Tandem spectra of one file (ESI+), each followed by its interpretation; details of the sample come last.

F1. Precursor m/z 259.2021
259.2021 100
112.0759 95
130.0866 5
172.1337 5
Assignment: Ion formula probably C13H27N2O3+. Estimated probability 0.84. RT = 1.5 min.
Fragment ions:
112.0759 C6H10NO+
130.0866 C6H12NO2+
172.1337 C9H18NO2+
259.2021 C13H27N2O3+ precursor

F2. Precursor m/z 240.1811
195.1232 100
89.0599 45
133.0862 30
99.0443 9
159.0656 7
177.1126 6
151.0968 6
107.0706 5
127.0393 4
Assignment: C10H26NO5+; most likely C10H22O5 as [M+NH4]+. No structure assigned. Estimated probability 0.92. RT = 1.6 min.
Possible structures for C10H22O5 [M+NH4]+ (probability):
3,6,9,12-Tetraoxatetradecan-1-ol, CCOCCOCCOCCOCCO (0.43)
not listed (0.57)
Fragment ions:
89.0599 C4H9O2+
99.0443 C5H7O2+
107.0706 C4H11O3+
151.0968 C6H15O4+
177.1126 C8H17O4+
195.1232 C8H19O5+

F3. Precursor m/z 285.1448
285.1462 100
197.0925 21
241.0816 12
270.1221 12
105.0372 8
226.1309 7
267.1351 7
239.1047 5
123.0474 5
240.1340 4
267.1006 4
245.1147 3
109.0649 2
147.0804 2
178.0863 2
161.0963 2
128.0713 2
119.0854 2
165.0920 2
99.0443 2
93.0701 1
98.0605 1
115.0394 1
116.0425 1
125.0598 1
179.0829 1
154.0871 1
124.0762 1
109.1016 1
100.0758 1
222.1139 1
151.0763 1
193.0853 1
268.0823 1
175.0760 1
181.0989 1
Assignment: C13H21N2O5+; most likely C13H20N2O5 as [M+H]+. No structure assigned. Class: Carboxylic acids and derivatives. Estimated probability 0.92. RT = 1.6 min.
Possible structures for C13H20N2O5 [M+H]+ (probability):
Palythene, CC=CNC1=C(OC)C(=NCC(=O)O)CC(O)(CO)C1 (0.15)
not listed (0.85)
Fragment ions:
93.0701 C7H9+
98.0605 C5H8NO+
99.0443 C5H7O2+
100.0758 C5H10NO+
109.0649 C7H9O+
109.1016 C8H13+
115.0394 C5H7O3+
119.0854 C9H11+
124.0762 C7H10NO+
125.0598 C7H9O2+
128.0713 C6H10NO2+
147.0804 C10H11O+
151.0763 C9H11O2+
154.0871 C8H12NO2+
161.0963 C11H13O+
165.0920 C10H13O2+
175.0760 C11H11O2+
178.0863 C10H12NO2+
197.0925 C9H13N2O3+
226.1309 C11H18N2O3+•
241.0816 C10H13N2O5+
267.1351 C13H19N2O4+
270.1221 C12H18N2O5+•
285.1462 C13H21N2O5+ precursor

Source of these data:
Source given for the study: environmental samples
Acquired on: Q Exactive
Preparation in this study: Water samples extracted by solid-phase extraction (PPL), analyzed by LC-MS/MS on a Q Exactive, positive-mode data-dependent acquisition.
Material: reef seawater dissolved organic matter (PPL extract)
Setting: coral reef, Moorea
Extract: solid-phase extraction (PPL)
Data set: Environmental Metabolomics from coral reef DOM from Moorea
